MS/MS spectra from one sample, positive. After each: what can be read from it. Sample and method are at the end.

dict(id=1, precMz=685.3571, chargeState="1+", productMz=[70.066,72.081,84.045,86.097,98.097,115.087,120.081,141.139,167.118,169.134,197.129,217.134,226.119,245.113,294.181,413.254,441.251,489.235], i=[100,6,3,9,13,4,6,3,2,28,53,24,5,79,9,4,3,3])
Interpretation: Likely formula C34H48N6O9 ([M+H]+, ion C34H49N6O9+). Retention 6.0 min.
Assigned peaks: 70.066 = C4H8N+; 72.081 = C4H10N+; 86.097 = C5H12N+; 98.097 = C6H12N+; 120.081 = C8H10N+; 169.134 = C9H17N2O+; 197.129 = C10H17N2O2+; 217.134 = C13H17N2O+; 226.119 = C10H16N3O3+; 245.113 = C10H17N2O5+; 294.181 = C15H24N3O3+

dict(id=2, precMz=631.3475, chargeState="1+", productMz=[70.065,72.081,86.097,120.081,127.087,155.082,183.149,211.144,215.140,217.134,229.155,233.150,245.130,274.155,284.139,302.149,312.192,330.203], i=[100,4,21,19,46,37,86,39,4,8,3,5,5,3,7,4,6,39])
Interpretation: Composition C31H47N6O8+; not identified further. Likely class: Polypeptides. Retention 5.7 min.
Assigned peaks: 70.065 = C4H8N+; 86.097 = C5H12N+; 120.081 = C8H10N+; 127.087 = C6H11N2O+; 155.082 = C7H11N2O2+; 183.149 = C10H19N2O+; 211.144 = C11H19N2O2+; 217.134 = C13H17N2O+; 233.150 = C10H21N2O4+; 284.139 = C16H18N3O2+; 312.192 = C15H26N3O4+; 330.203 = C15H28N3O5+

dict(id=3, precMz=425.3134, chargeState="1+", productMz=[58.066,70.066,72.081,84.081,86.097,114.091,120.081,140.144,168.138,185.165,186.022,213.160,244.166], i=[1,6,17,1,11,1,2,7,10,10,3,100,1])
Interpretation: Composition C22H41N4O4+; not identified further. Likely class: Carboxylic acids and derivatives. Retention 6.4 min.
Assigned peaks: 70.066 = C4H8N+; 72.081 = C4H10N+; 86.097 = C5H12N+; 140.144 = C9H18N+; 168.138 = C10H18NO+; 185.165 = C10H21N2O+; 213.160 = C11H21N2O2+

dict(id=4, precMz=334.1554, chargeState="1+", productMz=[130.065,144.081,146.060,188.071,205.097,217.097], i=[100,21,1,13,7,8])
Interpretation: [M+H]+ of C20H19N3O2; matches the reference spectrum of O=C(O)C(Cc1c[nH]c2ccccc12)NCc1c[nH]c2ccccc12. No standard was run, so an isomer is possible. Retention 6.9 min.
Assigned peaks: 130.065 = C9H8N+ indolylmethyl (quinolinium); 144.081 = C10H10N+; 146.060 = C9H8NO+; 188.071 = C11H10NO2+ from *C(Cc1c[nH]c2ccccc12)C(=O)O; 205.097 = C11H13N2O2+; 217.097 = C12H13N2O2+

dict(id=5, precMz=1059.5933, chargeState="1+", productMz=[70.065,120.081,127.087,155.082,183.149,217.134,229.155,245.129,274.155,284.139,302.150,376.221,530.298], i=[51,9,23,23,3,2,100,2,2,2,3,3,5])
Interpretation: Composition C54H79N10O12+; not identified further. Likely class: Polypeptides. Retention 6.2 min.
Assigned peaks: 70.065 = C4H8N+; 120.081 = C8H10N+; 127.087 = C6H11N2O+; 155.082 = C7H11N2O2+; 229.155 = C11H21N2O3+
Ranked candidates for C27H39N5O6 [2M+H]+: CCC(C)C(NC(=O)C1CCCN1C(=O)C(Cc1ccccc1)NC(=O)C1CCCN1C(=O)CN)C(=O)O: 30%; CC(C)CC(NC(=O)C1CCCN1C(=O)C(Cc1ccccc1)NC(=O)C1CCCN1C(=O)CN)C(=O)O: 19%; not listed: 51%

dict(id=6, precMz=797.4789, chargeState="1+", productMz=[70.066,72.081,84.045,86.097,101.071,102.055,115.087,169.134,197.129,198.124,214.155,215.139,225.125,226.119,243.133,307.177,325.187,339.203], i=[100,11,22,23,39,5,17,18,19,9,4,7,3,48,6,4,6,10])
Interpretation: Composition C37H65N8O11+; not identified further. Retention 6.2 min.
Assigned peaks: 70.066 = C4H8N+; 72.081 = C4H10N+; 84.045 = C4H6NO+; 86.097 = C5H12N+; 101.071 = C4H9N2O+; 102.055 = C4H8NO2+; 115.087 = C5H11N2O+; 169.134 = C9H17N2O+; 197.129 = C10H17N2O2+; 198.124 = C9H16N3O2+; 214.155 = C10H20N3O2+; 215.139 = C10H19N2O3+; 226.119 = C10H16N3O3+; 243.133 = C11H19N2O4+; 325.187 = C15H25N4O4+

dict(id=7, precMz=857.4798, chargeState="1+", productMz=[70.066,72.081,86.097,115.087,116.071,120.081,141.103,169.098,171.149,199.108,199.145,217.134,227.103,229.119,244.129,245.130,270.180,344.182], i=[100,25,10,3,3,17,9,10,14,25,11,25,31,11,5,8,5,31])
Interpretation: Composition C42H65N8O11+; not identified further. Likely class: Carboxylic acids and derivatives. Retention 6.4 min.
Assigned peaks: 70.066 = C4H8N+; 72.081 = C4H10N+; 86.097 = C5H12N+; 120.081 = C8H10N+; 141.103 = C7H13N2O+; 169.098 = C8H13N2O2+; 171.149 = C9H19N2O+; 199.108 = C9H15N2O3+; 199.145 = C10H19N2O2+; 217.134 = C13H17N2O+; 227.103 = C10H15N2O4+; 244.129 = C10H18N3O4+; 245.130 = C14H17N2O2+; 344.182 = C15H26N3O6+

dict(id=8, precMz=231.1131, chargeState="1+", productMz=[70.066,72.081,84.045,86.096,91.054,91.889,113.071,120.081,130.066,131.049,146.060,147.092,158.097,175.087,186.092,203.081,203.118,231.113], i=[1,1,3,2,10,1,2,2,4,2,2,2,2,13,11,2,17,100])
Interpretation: Composition C13H15N2O2+; not identified further. Retention 6.8 min.
Assigned peaks: 70.066 = C4H8N+; 72.081 = C4H10N+; 84.045 = C4H6NO+; 91.054 = C7H7+; 113.071 = C5H9N2O+; 120.081 = C8H10N+; 130.066 = C9H8N+; 131.049 = C9H7O+; 146.060 = C9H8NO+ (C4H7NO lost); 147.092 = C9H11N2+ (C4H4O2 lost); 158.097 = C11H12N+ (C2H3NO2 lost); 175.087 = C10H11N2O+ (C3H4O lost); 186.092 = C12H12NO+ (CH3NO lost); 203.081 = C11H11N2O2+ (C2H4 lost); 203.118 = C12H15N2O+ (CO lost); 231.113 = C13H15N2O2+ precursor

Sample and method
Mass spectrometer: Q Exactive
Preparation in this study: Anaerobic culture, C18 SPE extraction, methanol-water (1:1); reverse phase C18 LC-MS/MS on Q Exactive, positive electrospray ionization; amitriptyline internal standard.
Extract: C18 SPE, methanol-water (1:1)
Time: 72 h
Treatment: no food extract (control)
Medium: PSB
Method: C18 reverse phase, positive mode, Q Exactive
Run type: medium control
Dataset: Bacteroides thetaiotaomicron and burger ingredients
